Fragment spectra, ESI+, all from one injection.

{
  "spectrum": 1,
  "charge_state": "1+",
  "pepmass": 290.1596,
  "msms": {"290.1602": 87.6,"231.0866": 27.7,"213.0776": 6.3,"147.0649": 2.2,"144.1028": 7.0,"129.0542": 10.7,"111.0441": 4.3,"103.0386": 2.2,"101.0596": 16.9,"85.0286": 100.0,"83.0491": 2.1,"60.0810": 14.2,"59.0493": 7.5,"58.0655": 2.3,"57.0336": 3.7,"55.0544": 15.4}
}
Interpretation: C13H23NO6, seen as [M+H]+: CAR 6:1;O2. Compound class: acylcarnitine. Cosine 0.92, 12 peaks. Retention time: 561 s.
Peak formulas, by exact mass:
- 55.0544 C4H7+
- 57.0336 C3H5O+
- 59.0493 C3H7O+
- 60.0810 C3H10N+
- 83.0491 C5H7O+
- 85.0286 C4H5O2+
- 101.0596 C5H9O2+
- 103.0386 C4H7O3+
- 129.0542 C6H9O3+
- 144.1028 C7H14NO2+
- 231.0866 C10H15O6+ (loss of C3H9N)
- 290.1602 C13H24NO6+ precursor

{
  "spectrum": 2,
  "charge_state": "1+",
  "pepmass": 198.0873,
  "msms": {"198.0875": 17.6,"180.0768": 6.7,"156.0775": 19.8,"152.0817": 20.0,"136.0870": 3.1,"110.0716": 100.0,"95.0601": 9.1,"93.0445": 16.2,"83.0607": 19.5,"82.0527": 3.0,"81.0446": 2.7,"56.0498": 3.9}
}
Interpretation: N-Acetylhistidine, C8H11N3O3, [M+H]+, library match (level 2). SMILES CC(=O)NC(Cc1cnc[nH]1)C(=O)O. Class: Organic acids and derivatives / Carboxylic acids and derivatives. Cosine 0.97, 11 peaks. Retention time: 562 s.
Peak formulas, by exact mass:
- 56.0498 C3H6N+
- 81.0446 C4H5N2+ (piece *Cc1cnc[nH]1)
- 83.0607 C4H7N2+ (piece *Cc1cnc[nH]1)
- 93.0445 C5H5N2+
- 95.0601 C5H7N2+
- 110.0716 C5H8N3+ histidine immonium
- 152.0817 C7H10N3O+ (loss of CH2O2)
- 156.0775 C6H10N3O2+ (loss of C2H2O)
- 180.0768 C8H10N3O2+ (loss of H2O)
- 198.0875 C8H12N3O3+ precursor

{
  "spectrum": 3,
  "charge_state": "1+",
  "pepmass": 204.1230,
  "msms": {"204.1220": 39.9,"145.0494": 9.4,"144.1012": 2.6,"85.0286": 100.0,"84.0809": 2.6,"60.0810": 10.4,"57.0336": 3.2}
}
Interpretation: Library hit: Acetylcarnitine; C9H17NO4; [M+H]+; CC(=O)OC(CC(=O)[O-])C[N+](C)(C)C. Compound class: Lipids and lipid-like molecules > Fatty Acyls. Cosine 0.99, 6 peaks. Retention time: 574 s.
Peak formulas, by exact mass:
- 57.0336 C3H5O+
- 60.0810 C3H10N+ protonated trimethylamine
- 84.0809 C5H10N+
- 85.0286 C4H5O2+ acylcarnitine marker
- 144.1012 C7H14NO2+ (loss of C2H4O2)
- 145.0494 C6H9O4+ (loss of C3H9N)
- 204.1220 C9H18NO4+ precursor

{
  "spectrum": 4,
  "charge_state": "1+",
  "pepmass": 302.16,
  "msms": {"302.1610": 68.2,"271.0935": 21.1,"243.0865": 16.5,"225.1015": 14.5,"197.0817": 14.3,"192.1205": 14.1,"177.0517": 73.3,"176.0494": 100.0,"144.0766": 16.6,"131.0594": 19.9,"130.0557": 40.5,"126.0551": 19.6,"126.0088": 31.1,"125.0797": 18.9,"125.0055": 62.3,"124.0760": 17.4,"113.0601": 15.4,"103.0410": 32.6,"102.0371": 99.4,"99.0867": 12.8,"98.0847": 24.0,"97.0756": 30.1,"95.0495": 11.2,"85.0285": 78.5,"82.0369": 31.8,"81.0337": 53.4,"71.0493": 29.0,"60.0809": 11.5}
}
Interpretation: CAR 7:2;O2, C14H23NO6, [M+H]+; acylcarnitine by its class-specific fragments. The places of the oxygens and of any double bond are not determined. Retention time: 583 s.
Peak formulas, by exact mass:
- 60.0809 C3H10N+
- 71.0493 C4H7O+
- 81.0337 C5H5O+
- 85.0285 C4H5O2+
- 95.0495 C6H7O+
- 113.0601 C6H9O2+
- 124.0760 C7H10NO+
- 126.0551 C6H8NO2+
- 197.0817 C10H13O4+
- 243.0865 C11H15O6+ (loss of C3H9N)
- 302.1610 C14H24NO6+ precursor

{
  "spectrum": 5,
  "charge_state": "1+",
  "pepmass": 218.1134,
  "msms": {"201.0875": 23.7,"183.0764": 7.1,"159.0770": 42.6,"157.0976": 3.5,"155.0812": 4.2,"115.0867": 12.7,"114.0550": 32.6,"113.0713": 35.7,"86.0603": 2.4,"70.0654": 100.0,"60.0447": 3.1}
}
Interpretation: Putatively Acetylcitrulline (C8H15N3O4, [M+H]+): CC(=O)NC(CCCNC(N)=O)C(=O)O. Compound class: Organic acids and derivatives / Carboxylic acids and derivatives. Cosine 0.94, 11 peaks. Retention time: 586 s.
Peak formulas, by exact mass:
- 60.0447 C2H6NO+
- 70.0654 C4H8N+
- 86.0603 C4H8NO+
- 113.0713 C5H9N2O+
- 114.0550 C5H8NO2+
- 115.0867 C5H11N2O+
- 155.0812 C7H11N2O2+ (loss of CH5NO2)
- 157.0976 C7H13N2O2+ (loss of CH3NO2)
- 159.0770 C6H11N2O3+ (piece *C(CCCNC(N)=O)C(=O)O)
- 183.0764 C8H11N2O3+ (loss of H2O + NH3)
- 201.0875 C8H13N2O4+ (loss of NH3)

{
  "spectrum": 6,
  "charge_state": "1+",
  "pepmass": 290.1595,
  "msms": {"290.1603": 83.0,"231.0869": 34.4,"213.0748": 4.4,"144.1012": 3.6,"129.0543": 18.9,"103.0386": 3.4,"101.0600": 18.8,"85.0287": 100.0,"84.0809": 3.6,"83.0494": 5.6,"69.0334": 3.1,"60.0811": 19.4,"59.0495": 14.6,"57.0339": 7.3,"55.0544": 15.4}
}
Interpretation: Lipid CAR 6:1;O2 (C13H23NO6, [M+H]+), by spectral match. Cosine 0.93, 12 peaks. Retention time: 610 s.
Peak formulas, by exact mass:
- 55.0544 C4H7+
- 57.0339 C3H5O+
- 59.0495 C3H7O+
- 60.0811 C3H10N+
- 83.0494 C5H7O+
- 85.0287 C4H5O2+
- 101.0600 C5H9O2+
- 103.0386 C4H7O3+
- 129.0543 C6H9O3+
- 144.1012 C7H14NO2+
- 213.0748 C10H13O5+ (loss of C3H11NO)
- 231.0869 C10H15O6+ (loss of C3H9N)
- 290.1603 C13H24NO6+ precursor

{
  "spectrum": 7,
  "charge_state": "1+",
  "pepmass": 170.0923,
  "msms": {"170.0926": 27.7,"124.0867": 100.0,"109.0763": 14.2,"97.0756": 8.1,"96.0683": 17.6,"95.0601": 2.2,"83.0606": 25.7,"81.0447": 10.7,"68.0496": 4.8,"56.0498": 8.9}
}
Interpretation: Neutral formula C7H11N3O2 ([M+H]+); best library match 3-methylhistidine, SMILES Cn1cncc1CC(N)C(=O)O. Ambiguous: alpha-Methylhistidine (CC(N)(Cc1c[nH]cn1)C(=O)O) fits too. Retention time: 628 s.
Peak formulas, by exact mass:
- 56.0498 C3H6N+
- 68.0496 C4H6N+
- 81.0447 C4H5N2+ (loss of C3H7NO2)
- 83.0606 C4H7N2+ (loss of C3H5NO2)
- 95.0601 C5H7N2+ (loss of C2H5NO2)
- 97.0756 C5H9N2+ (loss of C2H3NO2)
- 109.0763 C6H9N2+ (loss of CH3NO2)
- 124.0867 C6H10N3+ (loss of CH2O2)
- 170.0926 C7H12N3O2+ precursor

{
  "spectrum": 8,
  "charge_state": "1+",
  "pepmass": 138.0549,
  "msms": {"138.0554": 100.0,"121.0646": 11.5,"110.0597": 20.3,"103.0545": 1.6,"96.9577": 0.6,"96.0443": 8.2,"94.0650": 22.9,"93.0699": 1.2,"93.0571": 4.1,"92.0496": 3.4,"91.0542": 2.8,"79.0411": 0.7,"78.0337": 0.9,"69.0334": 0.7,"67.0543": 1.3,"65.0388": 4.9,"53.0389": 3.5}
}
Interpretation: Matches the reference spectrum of Trigonelline. Formula C7H7NO2, ion [M+H]+, structure C[n+]1cccc(C(=O)[O-])c1. Compound class: Organoheterocyclic compounds > Pyridines and derivatives. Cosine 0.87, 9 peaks. Retention time: 630 s.
Peak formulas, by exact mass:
- 53.0389 C4H5+ (loss of C3H3NO2)
- 65.0388 C5H5+ (loss of C2H3NO2)
- 67.0543 C5H7+ (loss of C2HNO2)
- 78.0337 C5H4N+ (loss of C2H4O2)
- 92.0496 C6H6N+ (loss of CH2O2)
- 93.0571 C6H7N+•
- 94.0650 C6H8N+ (loss of CO2)
- 96.0443 C5H6NO+ (loss of C2H2O)
- 110.0597 C6H8NO+ (loss of CO)
- 138.0554 C7H8NO2+ precursor

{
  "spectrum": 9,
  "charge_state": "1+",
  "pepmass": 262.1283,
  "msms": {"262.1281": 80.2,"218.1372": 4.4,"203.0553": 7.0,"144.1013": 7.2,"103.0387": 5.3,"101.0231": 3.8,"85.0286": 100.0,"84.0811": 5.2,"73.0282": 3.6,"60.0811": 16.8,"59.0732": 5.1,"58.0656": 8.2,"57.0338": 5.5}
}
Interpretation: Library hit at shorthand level: CAR 4:1;O2 | C11H19NO6 | [M+H]+. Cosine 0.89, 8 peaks. Retention time: 631 s.
Peak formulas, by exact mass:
- 57.0338 C3H5O+
- 60.0811 C3H10N+
- 73.0282 C3H5O2+
- 85.0286 C4H5O2+
- 101.0231 C4H5O3+
- 103.0387 C4H7O3+
- 144.1013 C7H14NO2+
- 203.0553 C8H11O6+ (loss of C3H9N)
- 262.1281 C11H20NO6+ precursor

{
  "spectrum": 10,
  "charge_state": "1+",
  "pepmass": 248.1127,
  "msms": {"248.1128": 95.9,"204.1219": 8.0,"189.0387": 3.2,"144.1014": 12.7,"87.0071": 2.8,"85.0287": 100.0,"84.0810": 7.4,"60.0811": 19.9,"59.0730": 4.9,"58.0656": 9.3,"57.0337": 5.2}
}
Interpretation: [M+H]+, C10H17NO6, C[N+](C)(C)CC(CC(=O)[O-])OC(=O)CC(=O)O, Malonylcarnitine [level 2] Shorthand CAR 3:1;O2. Regioisomers cannot be ruled out by MS2. (Fatty Acyls). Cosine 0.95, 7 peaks. Retention time: 658 s.
Peak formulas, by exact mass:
- 57.0337 C3H5O+
- 58.0656 C3H8N+ dimethyliminium
- 60.0811 C3H10N+ protonated trimethylamine
- 85.0287 C4H5O2+ acylcarnitine marker
- 144.1014 C7H14NO2+ (piece *C(CC(=O)[O-])C[N+](C)(C)C)
- 248.1128 C10H18NO6+ precursor

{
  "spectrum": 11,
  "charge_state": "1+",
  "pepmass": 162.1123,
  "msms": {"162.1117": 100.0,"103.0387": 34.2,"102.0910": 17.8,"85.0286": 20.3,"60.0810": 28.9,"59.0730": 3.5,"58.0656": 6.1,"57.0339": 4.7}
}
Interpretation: C7H15NO3, seen as [M+H]+. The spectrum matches Carnitine, C[N+](C)(C)CC(O)CC(=O)[O-] (MSI level 2). (Organic nitrogen compounds / Organonitrogen compounds). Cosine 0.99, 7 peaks. Retention time: 662 s.
Peak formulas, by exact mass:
- 57.0339 C3H5O+
- 58.0656 C3H8N+ dimethyliminium
- 60.0810 C3H10N+ protonated trimethylamine
- 85.0286 C4H5O2+ acylcarnitine marker
- 102.0910 C5H12NO+ (loss of C2H4O2)
- 103.0387 C4H7O3+ (loss of C3H9N)
- 162.1117 C7H16NO3+ precursor

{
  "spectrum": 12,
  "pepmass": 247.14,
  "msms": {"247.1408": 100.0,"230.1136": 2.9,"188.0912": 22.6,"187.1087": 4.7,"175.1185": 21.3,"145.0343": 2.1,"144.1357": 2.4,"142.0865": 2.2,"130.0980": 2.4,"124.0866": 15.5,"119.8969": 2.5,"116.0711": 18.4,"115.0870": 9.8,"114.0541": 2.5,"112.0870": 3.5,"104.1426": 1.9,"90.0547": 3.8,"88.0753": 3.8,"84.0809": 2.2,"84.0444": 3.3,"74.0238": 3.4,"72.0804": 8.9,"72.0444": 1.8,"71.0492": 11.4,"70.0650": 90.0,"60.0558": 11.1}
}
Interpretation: No annotation. Retention time: 689 s.

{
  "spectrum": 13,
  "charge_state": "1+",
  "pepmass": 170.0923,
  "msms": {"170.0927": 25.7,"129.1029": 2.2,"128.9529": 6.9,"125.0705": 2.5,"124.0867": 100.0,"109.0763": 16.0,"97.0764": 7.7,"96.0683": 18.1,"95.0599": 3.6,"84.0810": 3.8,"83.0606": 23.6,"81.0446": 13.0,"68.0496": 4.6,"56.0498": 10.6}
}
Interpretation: Putatively 3-methylhistidine (C7H11N3O2, [M+H]+): Cn1cncc1CC(N)C(=O)O Could also be alpha-Methylhistidine (CC(N)(Cc1c[nH]cn1)C(=O)O). (Organic acids and derivatives / Carboxylic acids and derivatives). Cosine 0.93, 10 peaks. Retention time: 708 s.
Peak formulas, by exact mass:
- 56.0498 C3H6N+
- 68.0496 C4H6N+
- 81.0446 C4H5N2+ (loss of C3H7NO2)
- 83.0606 C4H7N2+ (loss of C3H5NO2)
- 95.0599 C5H7N2+ (loss of C2H5NO2)
- 97.0764 C5H9N2+ (loss of C2H3NO2)
- 109.0763 C6H9N2+ (loss of CH3NO2)
- 124.0867 C6H10N3+ (loss of CH2O2)
- 125.0705 C6H9N2O+ (loss of CH3NO)
- 170.0927 C7H12N3O2+ precursor

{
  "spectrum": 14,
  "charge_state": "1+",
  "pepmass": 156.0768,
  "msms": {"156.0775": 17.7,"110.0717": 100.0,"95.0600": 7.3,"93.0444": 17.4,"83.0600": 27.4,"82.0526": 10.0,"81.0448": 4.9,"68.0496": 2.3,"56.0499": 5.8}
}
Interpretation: Neutral formula C6H9N3O2 ([M+H]+); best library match histidine, SMILES NC(Cc1cnc[nH]1)C(=O)O. Belongs to Organic acids and derivatives / Carboxylic acids and derivatives. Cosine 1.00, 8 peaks. Retention time: 747 s.
Peak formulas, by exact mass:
- 56.0499 C3H6N+
- 68.0496 C4H6N+ (loss of C2H4N2O2)
- 81.0448 C4H5N2+ (piece *Cc1cnc[nH]1)
- 83.0600 C4H7N2+ (piece *Cc1cnc[nH]1)
- 93.0444 C5H5N2+ (loss of CH5NO2)
- 95.0600 C5H7N2+ (loss of CH3NO2)
- 110.0717 C5H8N3+ histidine immonium
- 156.0775 C6H10N3O2+ precursor

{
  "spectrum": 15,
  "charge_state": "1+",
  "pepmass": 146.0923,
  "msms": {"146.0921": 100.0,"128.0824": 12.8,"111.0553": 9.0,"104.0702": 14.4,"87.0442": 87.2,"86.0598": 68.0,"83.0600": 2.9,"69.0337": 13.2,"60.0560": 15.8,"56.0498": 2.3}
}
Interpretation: C5H11N3O2, seen as [M+H]+. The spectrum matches 4-guanidinobutanoic acid, N=C(N)NCCCC(=O)O (MSI level 2). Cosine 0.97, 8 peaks. Retention time: 749 s.
Peak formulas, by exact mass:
- 69.0337 C4H5O+ (loss of CH7N3O)
- 83.0600 C4H7N2+ (loss of CH5NO2)
- 86.0598 C4H8NO+ (loss of CH4N2O)
- 87.0442 C4H7O2+ (piece *CCCC(=O)O)
- 104.0702 C4H10NO2+ (loss of CH2N2)
- 111.0553 C5H7N2O+ (loss of H2O + NH3)
- 128.0824 C5H10N3O+ (loss of H2O)
- 146.0921 C5H12N3O2+ precursor

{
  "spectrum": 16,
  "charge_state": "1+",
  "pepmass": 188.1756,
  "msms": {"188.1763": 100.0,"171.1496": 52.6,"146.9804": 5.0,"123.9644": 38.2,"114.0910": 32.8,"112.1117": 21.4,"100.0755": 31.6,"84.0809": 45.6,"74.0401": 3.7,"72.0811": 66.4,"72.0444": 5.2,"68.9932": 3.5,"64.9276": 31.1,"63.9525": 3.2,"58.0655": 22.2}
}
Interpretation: C9H21N3O, [M+H]+: N8-Acetylspermidine or an isomer (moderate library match). CC(O)=NCCCCNCCCN The spectrum does not separate it from N1-Acetylspermidine (CC(=O)NCCCNCCCCN). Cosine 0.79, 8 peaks. Retention time: 755 s.
Peak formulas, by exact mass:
- 58.0655 C3H8N+
- 72.0444 C3H6NO+
- 72.0811 C4H10N+
- 84.0809 C5H10N+
- 100.0755 C5H10NO+ (loss of C4H12N2)
- 112.1117 C7H14N+ (loss of C2H8N2O)
- 114.0910 C6H12NO+ (loss of C3H10N2)
- 171.1496 C9H19N2O+ (loss of NH3)
- 188.1763 C9H22N3O+ precursor

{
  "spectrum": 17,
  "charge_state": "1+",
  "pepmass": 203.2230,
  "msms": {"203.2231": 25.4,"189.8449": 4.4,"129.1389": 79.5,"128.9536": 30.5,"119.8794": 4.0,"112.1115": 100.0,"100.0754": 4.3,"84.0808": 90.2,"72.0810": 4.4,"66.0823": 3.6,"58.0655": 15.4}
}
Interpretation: [M+H]+, C10H26N4, NCCCNCCCCNCCCN, Spermine [level 2]. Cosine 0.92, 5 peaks. Retention time: 804 s.
Peak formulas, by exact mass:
- 58.0655 C3H8N+
- 72.0810 C4H10N+
- 84.0808 C5H10N+
- 129.1389 C7H17N2+ (piece *CCCCNCCCN)
- 203.2231 C10H27N4+ precursor

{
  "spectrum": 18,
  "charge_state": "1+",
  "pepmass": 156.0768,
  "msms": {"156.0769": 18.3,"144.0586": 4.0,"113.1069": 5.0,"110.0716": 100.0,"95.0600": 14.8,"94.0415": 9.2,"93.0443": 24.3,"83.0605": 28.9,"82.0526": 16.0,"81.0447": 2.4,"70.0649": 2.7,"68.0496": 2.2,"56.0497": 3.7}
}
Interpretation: Neutral formula C6H9N3O2 ([M+H]+); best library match histidine, SMILES NC(Cc1cnc[nH]1)C(=O)O. (Carboxylic acids and derivatives). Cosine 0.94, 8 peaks. Retention time: 811 s.
Peak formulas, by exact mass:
- 56.0497 C3H6N+
- 68.0496 C4H6N+ (loss of C2H4N2O2)
- 81.0447 C4H5N2+ (piece *Cc1cnc[nH]1)
- 83.0605 C4H7N2+ (piece *Cc1cnc[nH]1)
- 93.0443 C5H5N2+ (loss of CH5NO2)
- 95.0600 C5H7N2+ (loss of CH3NO2)
- 110.0716 C5H8N3+ histidine immonium
- 156.0769 C6H10N3O2+ precursor

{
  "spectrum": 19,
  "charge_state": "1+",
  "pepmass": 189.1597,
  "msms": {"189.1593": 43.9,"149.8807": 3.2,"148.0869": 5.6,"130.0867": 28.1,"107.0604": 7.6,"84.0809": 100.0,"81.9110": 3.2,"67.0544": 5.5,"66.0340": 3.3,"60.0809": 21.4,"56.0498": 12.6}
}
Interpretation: Neutral formula C9H20N2O2 ([M+H]+); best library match Nepsilon,nepsilon,nepsilon-trimethyllysine, SMILES C(CC[N+](C)(C)C)CC(N)C(=O)[O-]. Class: Carboxylic acids and derivatives. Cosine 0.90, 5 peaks. Retention time: 955 s.
Peak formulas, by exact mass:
- 56.0498 C3H6N+
- 60.0809 C3H10N+ protonated trimethylamine
- 67.0544 C5H7+
- 84.0809 C5H10N+
- 130.0867 C6H12NO2+ (loss of C3H9N)
- 189.1593 C9H21N2O2+ precursor

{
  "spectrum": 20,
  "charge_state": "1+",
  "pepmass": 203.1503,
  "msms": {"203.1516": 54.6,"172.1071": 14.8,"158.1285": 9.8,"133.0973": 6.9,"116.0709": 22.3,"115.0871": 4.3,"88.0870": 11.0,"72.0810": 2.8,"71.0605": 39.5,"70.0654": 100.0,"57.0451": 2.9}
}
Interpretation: Neutral formula C8H18N4O2 ([M+H]+); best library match Symmetric dimethylarginine, SMILES CN=C(NC)NCCCC(N)C(=O)O. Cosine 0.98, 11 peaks. Retention time: 958 s.
Peak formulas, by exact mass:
- 57.0451 C2H5N2+
- 70.0654 C4H8N+
- 71.0605 C3H7N2+
- 72.0810 C4H10N+
- 88.0870 C3H10N3+
- 115.0871 C5H11N2O+ (loss of C3H8N2O)
- 116.0709 C5H10NO2+ (piece *CCCC(N)C(=O)O)
- 133.0973 C5H13N2O2+ (piece *NCCCC(N)C(=O)O)
- 158.1285 C7H16N3O+ (loss of CH3NO)
- 172.1071 C7H14N3O2+ (loss of CH5N)
- 203.1516 C8H19N4O2+ precursor

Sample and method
Organism or sample type: Homo sapiens
Mass spectrometer: Q Exactive
Extract: chloroform/methanol/water (1:3:1)
Method: pHILIC, Q Exactive, positive mode MS/MS
Clinical group: resistant hypertension patients
Material: urine
Smoking: ExSmoker
Data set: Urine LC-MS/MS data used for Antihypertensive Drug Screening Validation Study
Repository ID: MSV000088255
